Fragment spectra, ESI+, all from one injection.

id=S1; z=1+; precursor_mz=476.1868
138.054 : 999 (C7H8NO2+)
301.140 : 865 (C13H21N2O6+)
148.060 : 623 (C5H10NO4+)
329.131 : 603
186.075 : 336 (C8H12NO4+)
168.066 : 301 (C8H10NO3+)
144.063 : 226
229.153 : 219
130.049 : 174 (C5H8NO3+)
126.059 : 155
116.069 : 148
230.160 : 88
84.046 : 86
291.117 : 74
//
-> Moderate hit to (anNAM)-Ae, OC(=O)CCC(NC(=O)C(C)NC(=O)C(C)OC1C(O)C2COC(O2)C1NC(C)=O)C(=O)O; C19H29N3O11 as [M+H]+. The formula is firmer than the structure. (Carboxylic acids and derivatives). It comes off at 140 s.

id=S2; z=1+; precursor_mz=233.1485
74.062 : 999
86.098 : 632 (C5H12N+)
56.053 : 413
132.102 : 260 (C6H14NO2+)
187.145 : 245 (C9H19N2O2+ (loss of CH2O2))
57.036 : 171
69.071 : 95
142.124 : 60
58.069 : 47
215.137 : 46
84.046 : 45
169.134 : 43 (C9H17N2O+ (loss of CH2O2 + H2O))
233.151 : 31 (C10H21N2O4+ precursor)
101.072 : 29 (C4H9N2O+)
//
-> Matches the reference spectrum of Threonylleucine. Formula C10H20N2O4, ion [M+H]+, structure OC(C)C(N)C(=O)NC(CC(C)C)C(=O)O. No standard was run, so an isomer is possible. Class: Carboxylic acids and derivatives. It comes off at 130 s.

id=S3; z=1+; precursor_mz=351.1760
267.131 : 999
221.127 : 331
315.159 : 142
86.098 : 101
297.141 : 92
108.042 : 85
266.291 : 78
189.119 : 70
140.071 : 63 (C7H10NO2+)
130.999 : 61 (C4H3O5+)
143.116 : 61
138.053 : 53
169.133 : 48 (C9H17N2O+)
156.065 : 47 (C7H10NO3+)
//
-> C14H27N2O8+; most likely C14H26N2O8 as [M+H]+. No structure assigned. Class: Carboxylic acids and derivatives. Confidence 0.96. It comes off at 140 s.

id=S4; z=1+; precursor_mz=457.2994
229.156 : 999 (C11H21N2O3+)
116.071 : 464 (C5H10NO2+)
86.097 : 175 (C5H12N+)
70.067 : 48
145.049 : 17
229.177 : 16
//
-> Composition C22H41N4O6+; not identified further. Class: Carboxylic acids and derivatives. Confidence 0.98. It comes off at 139 s.

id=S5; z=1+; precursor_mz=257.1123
137.069 : 999
133.076 : 675 (C8H9N2+)
179.080 : 521
161.071 : 440 (C9H9N2O+ (loss of C2H8O4))
123.055 : 368 (C6H7N2O+)
108.069 : 329 (C6H8N2+•)
197.089 : 304
124.063 : 288 (C6H8N2O+•)
107.061 : 279 (C6H7N2+)
151.085 : 266
109.075 : 266 (C6H9N2+)
239.106 : 216
135.055 : 215 (C7H7N2O+)
93.047 : 187
//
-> C11H17N2O5+; most likely C11H16N2O5 as [M+H]+. No structure assigned. Confidence 0.99. It comes off at 127 s.
Structure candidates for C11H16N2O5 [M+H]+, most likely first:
  CC(=O)OCC(O)C(O)C(O)c1cnc(C)cn1 (in silico), p=13%
  CC(=O)OCC(O)C(O)C(O)c1cncc(C)n1 (in silico), p=7%
  something else, p=80%

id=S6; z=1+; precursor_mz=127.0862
109.077 : 999 (C6H9N2+ (loss of H2O))
110.083 : 447
95.060 : 350 (C5H7N2+ (loss of CH4O))
54.038 : 209
68.053 : 197
53.041 : 94
127.085 : 51
81.031 : 45
109.031 : 44
65.043 : 33
69.062 : 31
85.079 : 31
55.022 : 25
69.000 : 21
//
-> C6H11N2O+; most likely C6H10N2O as [M+H]+. No structure assigned. Confidence 0.95. It comes off at 115 s.

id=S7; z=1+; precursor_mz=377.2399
189.123 : 999 (C8H17N2O3+)
143.118 : 742 (C7H15N2O+)
86.097 : 573 (C5H12N+)
132.103 : 519 (C6H14NO2+)
171.108 : 85
137.076 : 45
131.002 : 31
98.982 : 22
262.127 : 22
242.074 : 21
204.114 : 19
70.066 : 15
//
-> Composition C16H33N4O6+; not identified further. Class: Carboxylic acids and derivatives. Confidence 0.98. It comes off at 148 s.

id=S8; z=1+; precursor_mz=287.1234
149.068 : 999
227.103 : 743 (C10H15N2O4+ (loss of C2H4O2))
209.090 : 532
191.079 : 488
136.061 : 316 (C4H10NO4+)
137.068 : 296
121.074 : 283
145.074 : 283
120.068 : 261 (C7H8N2+•)
173.071 : 228 (C10H9N2O+)
167.076 : 187
163.088 : 185 (C9H11N2O+)
133.075 : 166
147.052 : 144
//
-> C12H19N2O6+; most likely C12H18N2O6 as [M+H]+. No structure assigned. Class: Diazines. Confidence 1.00. It comes off at 129 s.
Structure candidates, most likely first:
  OCC(O)C=Cc1cnc(C(O)C(O)C(O)CO)cn1 as [M+H]+, p=15%
  Deoxyfructosazine, OCC(O)C(O)Cc1cnc(C(O)C(O)C(O)CO)cn1 as [M+H-H2O]+, p=7%
  something else, p=78%

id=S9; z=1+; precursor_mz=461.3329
231.170 : 999 (C11H23N2O3+)
86.097 : 524 (C5H12N+)
229.155 : 111 (C11H21N2O3+)
185.164 : 47
116.070 : 34
69.072 : 31
118.085 : 22
233.146 : 21
70.067 : 11
//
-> Composition C22H45N4O6+; not identified further. Class: Carboxylic acids and derivatives. Confidence 1.00. It comes off at 144 s.

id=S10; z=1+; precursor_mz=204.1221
101.060 : 999 (C5H9O2+)
86.062 : 396
176.120 : 233
69.036 : 230
95.063 : 209
116.071 : 137 (C5H10NO2+ (loss of C4H8O2))
94.066 : 118 (C6H8N+)
133.088 : 101 (C9H11N+•)
102.051 : 93
86.098 : 85
87.047 : 82
88.040 : 73 (C3H6NO2+)
116.059 : 53
81.049 : 44
//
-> Composition C9H18NO4+; not identified further. Class: Carboxylic acids and derivatives. Confidence 0.98. It comes off at 155 s.

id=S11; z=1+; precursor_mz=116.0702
70.066 : 999 (C4H8N+ (loss of CH2O2))
55.937 : 202
57.936 : 130
55.056 : 55
54.038 : 54
56.968 : 28
68.050 : 20
//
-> Composition C5H10NO2+; not identified further. Class: Carboxylic acids and derivatives. May be an in-source fragment. Confidence 1.00. It comes off at 139 s.

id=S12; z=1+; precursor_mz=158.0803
84.046 : 999 (C4H6NO+ (loss of C3H6O2))
112.076 : 487 (C6H10NO+ (loss of CH2O2))
56.053 : 432
158.081 : 431 (C7H12NO3+ precursor)
130.087 : 64 (C6H12NO2+ (loss of CO))
70.067 : 47
130.050 : 42 (C5H8NO3+ (loss of C2H4))
98.060 : 22
82.067 : 17
55.022 : 15
69.037 : 14
66.036 : 13
68.050 : 11
//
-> Composition C7H12NO3+; not identified further. Confidence 1.00. It comes off at 125 s.
Structure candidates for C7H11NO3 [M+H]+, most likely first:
  1-ethyl-5-oxopyrrolidine-2-carboxylic acid, CCN1C(=O)CCC1C(=O)O, p=13%
  something else, p=87%

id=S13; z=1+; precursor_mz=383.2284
213.122 : 999 (C10H17N2O3+)
70.066 : 324 (C4H8N+)
116.072 : 122 (C5H10NO2+)
171.114 : 47 (C8H15N2O2+)
86.097 : 44 (C5H12N+)
301.112 : 31
270.116 : 30
72.082 : 23
253.037 : 19
164.978 : 15
365.206 : 11
//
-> C18H31N4O5+; most likely C18H30N4O5 as [M+H]+. No structure assigned. Class: Polypeptides. Confidence 0.97. It comes off at 151 s.

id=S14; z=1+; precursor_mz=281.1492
136.076 : 999 (C8H10NO+)
91.055 : 595 (C7H7+)
120.080 : 341 (C8H10N+)
119.049 : 183 (C8H7O+)
103.055 : 80 (C8H7+)
107.050 : 58 (C7H7O+)
77.040 : 39
118.066 : 35
72.083 : 34
281.148 : 29 (C14H21N2O4+ precursor)
65.041 : 25
131.000 : 22
195.113 : 17
93.072 : 16
//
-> Tyrosyl-Valine, CC(C)C(NC(=O)C(N)Cc1ccc(O)cc1)C(=O)O or a close isomer (C14H20N2O4, [M+H]+). Class: Carboxylic acids and derivatives. Confidence 0.97. It comes off at 127 s.
Structure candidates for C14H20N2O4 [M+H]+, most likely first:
  Tyrosyl-Valine, CC(C)C(NC(=O)C(N)Cc1ccc(O)cc1)C(=O)O, p=48%
  something else, p=52%

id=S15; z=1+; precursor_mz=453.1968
227.101 : 999
116.070 : 293 (C5H10NO2+)
209.089 : 148 (C5H13N4O5+)
84.046 : 110
181.095 : 100
70.067 : 95
453.195 : 29 (C20H29N4O8+ precursor)
120.080 : 20
288.093 : 14
249.087 : 12
//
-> Composition C20H29N4O8+; not identified further. Confidence 0.93. It comes off at 118 s.

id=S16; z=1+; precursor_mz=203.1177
160.075 : 999 (C10H10NO+ (loss of C2H5N))
142.065 : 720 (C10H8N+ (loss of C2H7NO))
132.044 : 544 (C8H6NO+ (loss of C4H9N))
132.080 : 517
117.058 : 504 (C8H7N+•)
115.055 : 479 (C9H7+ (loss of C3H8N2O))
203.118 : 398 (C12H15N2O+ precursor)
140.049 : 249 (C10H6N+ (loss of C2H9NO))
118.065 : 168 (C8H8N+ (loss of C4H7NO))
104.051 : 158
77.040 : 150
130.064 : 104 (C9H8N+ (loss of C3H7NO))
91.056 : 93 (C7H7+)
89.040 : 84
//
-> Composition C12H15N2O+; not identified further. Confidence 1.00. It comes off at 149 s.

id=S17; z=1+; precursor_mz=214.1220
121.065 : 999 (C8H9O+ (loss of C6H7N))
77.040 : 627 (C6H5+)
94.066 : 475 (C6H8N+)
91.054 : 372 (C7H7+)
103.054 : 360 (C8H7+)
93.072 : 233
214.126 : 99
51.025 : 71
168.099 : 58
65.041 : 53
140.071 : 51
172.070 : 39
80.047 : 35
125.024 : 29
//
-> C14H16NO+; most likely C14H15NO as [M+H]+. No structure assigned. Confidence 0.93. It comes off at 150 s.

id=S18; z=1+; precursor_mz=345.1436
136.076 : 999 (C8H10NO+)
91.055 : 319 (C7H7+)
119.049 : 164 (C8H7O+)
107.049 : 57 (C7H7O+)
182.081 : 56 (C9H12NO3+)
327.120 : 54
165.052 : 44
147.046 : 41
118.070 : 39
253.067 : 38
222.070 : 35
198.070 : 33
235.111 : 32
301.145 : 21
//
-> Level 3: C18H20N2O5 | [M+H]+ | Tyr-Tyr or isomer | NC(Cc1ccc(O)cc1)C(O)=NC(Cc1ccc(O)cc1)C(=O)O. Class: Carboxylic acids and derivatives. It comes off at 141 s.

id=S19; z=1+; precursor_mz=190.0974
95.061 : 999 (C5H7N2+ (loss of C5H5NO))
162.103 : 860 (C9H12N3+ (loss of CO))
86.097 : 750
173.084 : 708
68.050 : 348 (C4H6N+)
146.072 : 276 (C8H8N3+ (loss of C2H4O))
69.073 : 244
81.046 : 176
118.065 : 133 (C8H8N+ (loss of C2H4N2O))
135.092 : 110 (C8H11N2+ (loss of C2HNO))
80.052 : 95
82.051 : 81
72.938 : 76
51.026 : 72
//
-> C10H12N3O+; most likely C10H11N3O as [M+H]+. No structure assigned. Confidence 0.93. It comes off at 152 s.

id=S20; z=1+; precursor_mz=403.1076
202.146 : 999
156.138 : 960
199.056 : 880 (C13H8FO+)
132.098 : 210
204.125 : 187 (C12H16N2O+•)
157.134 : 131
125.071 : 117 (C6H9N2O+)
204.149 : 112
203.136 : 112
158.145 : 99
72.083 : 78
70.062 : 66
86.094 : 49
158.132 : 33
//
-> Ion C21H18F3N2OS+; neutral C21H17F3N2OS, RDBE 13; structure open. It comes off at 131 s.

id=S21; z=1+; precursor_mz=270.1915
211.144 : 999 (C11H19N2O2+ (loss of CH5N3))
270.192 : 401 (C12H24N5O2+ precursor)
183.149 : 384 (C10H19N2O+ (loss of C2H5N3O))
98.061 : 229 (C5H8NO+)
138.129 : 151 (C9H16N+)
253.166 : 137 (C12H21N4O2+ (loss of NH3))
166.122 : 128 (C10H16NO+)
86.098 : 65 (C5H12N+)
85.040 : 52 (C3H5N2O+)
70.067 : 52
182.163 : 46
96.083 : 46
141.107 : 33
69.071 : 31
//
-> C12H24N5O2+; most likely C12H23N5O2 as [M+H]+. No structure assigned. Class: Carboxylic acids and derivatives. Confidence 0.98. It comes off at 134 s.
Structure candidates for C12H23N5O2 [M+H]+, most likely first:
  cyclo(L-Leu-Arg), CC(C)CC1NC(=O)C(CCCNC(=N)N)NC1=O, p=44%
  CCC(C)C1NC(=O)C(CCCNC(=N)N)NC1=O (in silico), p=7%
  something else, p=49%

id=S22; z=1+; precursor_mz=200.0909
126.091 : 999 (C7H12NO+ (loss of C2H2O3))
154.086 : 868 (C8H12NO2+ (loss of CH2O2))
84.046 : 650 (C4H6NO+)
68.051 : 238
108.081 : 226 (C7H10N+ (loss of C2H4O4))
56.052 : 190
200.092 : 163 (C9H14NO4+ precursor)
70.067 : 147
130.050 : 114
136.075 : 98
53.042 : 87
71.051 : 85
182.082 : 68
98.097 : 60
//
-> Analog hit: 2,6-Piperidinedicarboxylic acid | O=C(O)C1CCCC(C(=O)O)N1 | [M+H]+ | delta +26.0157 | +C2H2. So [M+H]+ of C9H13NO4. Treat the relationship as a lead only. It comes off at 130 s.

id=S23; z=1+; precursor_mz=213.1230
123.092 : 999 (C7H11N2+ (loss of C3H6O3))
135.089 : 935
149.108 : 864 (C9H13N2+ (loss of CH2O2 + H2O))
177.103 : 759 (C10H13N2O+ (loss of 2 H2O))
147.091 : 699
122.085 : 498 (C7H10N2+•)
213.120 : 452
195.111 : 404
121.076 : 301 (C7H9N2+ (loss of C3H8O3))
80.050 : 281 (C5H6N+)
151.087 : 277 (C8H11N2O+ (loss of C2H6O2))
133.029 : 161
110.085 : 157
159.089 : 149
//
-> Composition C10H17N2O3+; not identified further. Class: Diazines. Confidence 1.00. It comes off at 128 s.

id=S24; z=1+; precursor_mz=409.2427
310.177 : 999 (C15H24N3O4+ (loss of C5H9NO))
213.121 : 985 (C5H17N4O5+)
70.068 : 541
169.131 : 463
197.122 : 451
195.111 : 207
126.053 : 127 (C4H6N4O+•)
294.177 : 105
116.071 : 80 (C5H10NO2+)
120.082 : 67 (C8H10N+)
277.106 : 58
72.082 : 56 (C4H10N+)
98.058 : 52
391.103 : 52
//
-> C20H33N4O5+; most likely C20H32N4O5 as [M+H]+. No structure assigned. Class: Polypeptides. Confidence 0.95. It comes off at 124 s.
Structure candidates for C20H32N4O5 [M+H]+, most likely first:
  CC(C)C(N)C(=O)N1CCCC1C(=O)N1CCCC1C(=O)N1CCCC1C(=O)O (in silico), p=22%
  something else, p=78%

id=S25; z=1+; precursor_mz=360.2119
185.165 : 999 (C10H21N2O+)
86.098 : 923 (C5H12N+)
72.083 : 448
213.160 : 284 (C11H21N2O2+)
261.143 : 269
148.063 : 151 (C8H8N2O+•)
69.072 : 79
55.057 : 70
130.050 : 46 (C5H8NO3+)
84.045 : 36
102.054 : 28
157.171 : 19
243.145 : 19
215.145 : 17
//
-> C16H30N3O6+; most likely C16H29N3O6 as [M+H]+. No structure assigned. Class: Polypeptides. Confidence 0.97. It comes off at 124 s.
Structure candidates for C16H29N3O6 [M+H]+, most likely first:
  Ile-Val-Glu, CCC(C)C(N)C(=O)NC(C(=O)NC(CCC(=O)O)C(=O)O)C(C)C, p=48%
  Leu-Val-Glu, CC(C)CC(N)C(=O)NC(C(=O)NC(CCC(=O)O)C(=O)O)C(C)C, p=6%
  Val-Ile-Glu, CCC(C)C(NC(=O)C(N)C(C)C)C(=O)NC(CCC(=O)O)C(=O)O, p=4%
  something else, p=42%

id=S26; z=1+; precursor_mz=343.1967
196.061 : 999 (C9H10NO4+)
86.098 : 543
228.131 : 299
116.071 : 268 (C5H10NO2+)
70.068 : 240
183.114 : 225 (C9H15N2O2+)
171.077 : 225 (C7H11N2O3+)
195.077 : 175 (C9H11N2O3+)
125.072 : 125 (C6H9N2O+)
213.090 : 124
211.108 : 118 (C10H15N2O3+)
173.091 : 105
326.178 : 96
138.089 : 96
//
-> C15H27N4O5+; most likely C15H26N4O5 as [M+H]+. No structure assigned. Class: Polypeptides. Confidence 0.94. It comes off at 122 s.
Structure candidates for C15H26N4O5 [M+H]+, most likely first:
  Leu-Asn-Pro, CC(C)CC(N)C(=O)NC(CC(N)=O)C(=O)N1CCCC1C(=O)O, p=53%
  Ile-Asn-Pro, CCC(C)C(N)C(=O)NC(CC(N)=O)C(=O)N1CCCC1C(=O)O, p=8%
  something else, p=39%

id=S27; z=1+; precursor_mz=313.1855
73.065 : 999 (C4H9O+)
147.101 : 646 (C7H15O3+)
57.036 : 385
55.057 : 373
75.045 : 359 (C3H7O2+)
149.077 : 241
131.070 : 162 (C6H11O3+)
131.003 : 112
205.098 : 92
101.063 : 82
105.053 : 79
227.087 : 78
87.045 : 72 (C4H7O2+)
175.087 : 68
//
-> C13H29O8+; most likely C13H28O8 as [M+H]+. No structure assigned. Class: Glycerolipids. Confidence 0.95. It comes off at 128 s.

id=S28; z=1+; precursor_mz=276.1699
259.146 : 999 (C15H19N2O2+ (loss of NH3))
91.054 : 559 (C7H7+)
120.082 : 451 (C8H10N+)
276.166 : 322
175.085 : 312
84.082 : 294
186.127 : 284 (C13H16N+ (loss of C2H6N2O2))
231.151 : 188 (C14H19N2O+ (loss of CH3NO))
130.066 : 167 (C9H8N+)
203.082 : 131 (C11H11N2O2+ (loss of C4H11N))
86.097 : 99 (C5H12N+)
147.092 : 85 (C9H11N2+)
129.100 : 85
113.034 : 81 (C4H5N2O2+)
//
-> C15H22N3O2+; most likely C15H21N3O2 as [M+H]+. No structure assigned. Class: Carboxylic acids and derivatives. Confidence 0.94. It comes off at 128 s.
Structure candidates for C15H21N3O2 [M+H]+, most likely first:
  3-(4-aminobutyl)-6-benzylpiperazine-2,5-dione, NCCCCC1NC(=O)C(Cc2ccccc2)NC1=O, p=17%
  CC(C)(N)CC1NC(=O)C(Cc2ccccc2)NC1=O (in silico), p=5%
  something else, p=78%

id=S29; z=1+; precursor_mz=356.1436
116.071 : 999 (C5H10NO2+)
84.046 : 664
70.067 : 558
241.082 : 424 (C10H13N2O5+)
167.082 : 282 (C8H11N2O2+)
338.127 : 243
195.076 : 227 (C9H11N2O3+)
227.098 : 199
292.125 : 122
181.099 : 109 (C9H13N2O2+)
190.098 : 98 (C10H12N3O+)
184.102 : 97
213.083 : 89
153.064 : 88
//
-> Composition C15H22N3O7+; not identified further. Confidence 0.99. It comes off at 125 s.
Structure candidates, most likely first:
  Glu-Glu-Pro, NC(CCC(=O)O)C(=O)NC(CCC(=O)O)C(=O)N1CCCC1C(=O)O as [M+H-H2O]+, p=18%
  O=C(O)CCC(NC(=O)C1CCC(=O)N1)C(=O)N1CCCC1C(=O)O as [M+H]+ (in silico), p=13%
  something else, p=69%

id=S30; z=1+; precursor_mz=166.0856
103.055 : 999 (C8H7+ (loss of CH5NO2))
77.040 : 594
91.055 : 476 (C7H7+ (loss of C2H5NO2))
120.081 : 457 (C8H10N+ (loss of CH2O2))
79.056 : 242
93.071 : 172 (C7H9+ (loss of C2H3NO2))
51.027 : 171
118.066 : 93 (C8H8N+ (loss of CH4O2))
102.048 : 88
65.041 : 79
50.019 : 77
107.050 : 55 (C7H7O+ (loss of C2H5NO))
119.074 : 48
53.042 : 37
//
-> Composition C9H12NO2+; not identified further. Confidence 0.92. It comes off at 121 s.

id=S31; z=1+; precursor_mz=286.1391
183.112 : 999 (C9H15N2O2+)
72.082 : 763
84.045 : 454 (C4H6NO+)
143.118 : 231 (C7H15N2O+)
138.089 : 221
70.066 : 208 (C4H8N+)
155.120 : 164
116.071 : 164 (C5H10NO2+)
286.136 : 146
211.108 : 118 (C10H15N2O3+ (loss of C2H5NO2))
55.057 : 117
56.053 : 114
155.037 : 101
244.949 : 64
//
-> Composition C12H20N3O5+; not identified further. Confidence 1.00. It comes off at 133 s.
Structure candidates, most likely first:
  Glu-Val-Gly, CC(C)C(NC(=O)C(N)CCC(=O)O)C(=O)NCC(=O)O as [M+H-H2O]+, p=7%
  CC(C)C(NC(=O)C1CCC(=O)N1)C(=O)NCC(=O)O as [M+H]+ (in silico), p=4%
  something else, p=89%

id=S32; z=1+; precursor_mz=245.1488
100.076 : 999 (C5H10NO+)
72.083 : 353
245.145 : 212
70.065 : 208 (C4H8N+)
55.059 : 159
86.096 : 126 (C5H12N+)
82.066 : 92 (C5H8N+)
71.051 : 76
124.073 : 75
56.053 : 68
199.143 : 64 (C10H19N2O2+ (loss of CH2O2))
181.142 : 61
84.085 : 41
80.047 : 40
//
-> C11H21N2O4+; most likely C11H20N2O4 as [M+H]+. No structure assigned. Class: Carboxylic acids and derivatives. Confidence 0.97. It comes off at 117 s.

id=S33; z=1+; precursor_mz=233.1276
160.076 : 999 (C10H10NO+ (loss of C3H7NO))
215.116 : 691
132.081 : 471 (C9H10N+)
132.043 : 407 (C8H6NO+)
142.065 : 391 (C10H8N+ (loss of C3H9NO2))
158.060 : 257 (C10H8NO+ (loss of C3H9NO))
233.130 : 201 (C13H17N2O2+ precursor)
117.057 : 200 (C8H7N+•)
115.054 : 194 (C9H7+)
130.065 : 168 (C9H8N+)
140.050 : 108 (C10H6N+ (loss of C3H11NO2))
118.064 : 75
104.050 : 74 (C7H6N+)
77.041 : 62
//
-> C13H17N2O2+; most likely C13H16N2O2 as [M+H]+. No structure assigned. Confidence 0.92. It comes off at 152 s.

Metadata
Source given for the study: vinegar
MS platform: Agilent 5977B,  TripleTOF5600
Material: commercial vinegar
Dataset: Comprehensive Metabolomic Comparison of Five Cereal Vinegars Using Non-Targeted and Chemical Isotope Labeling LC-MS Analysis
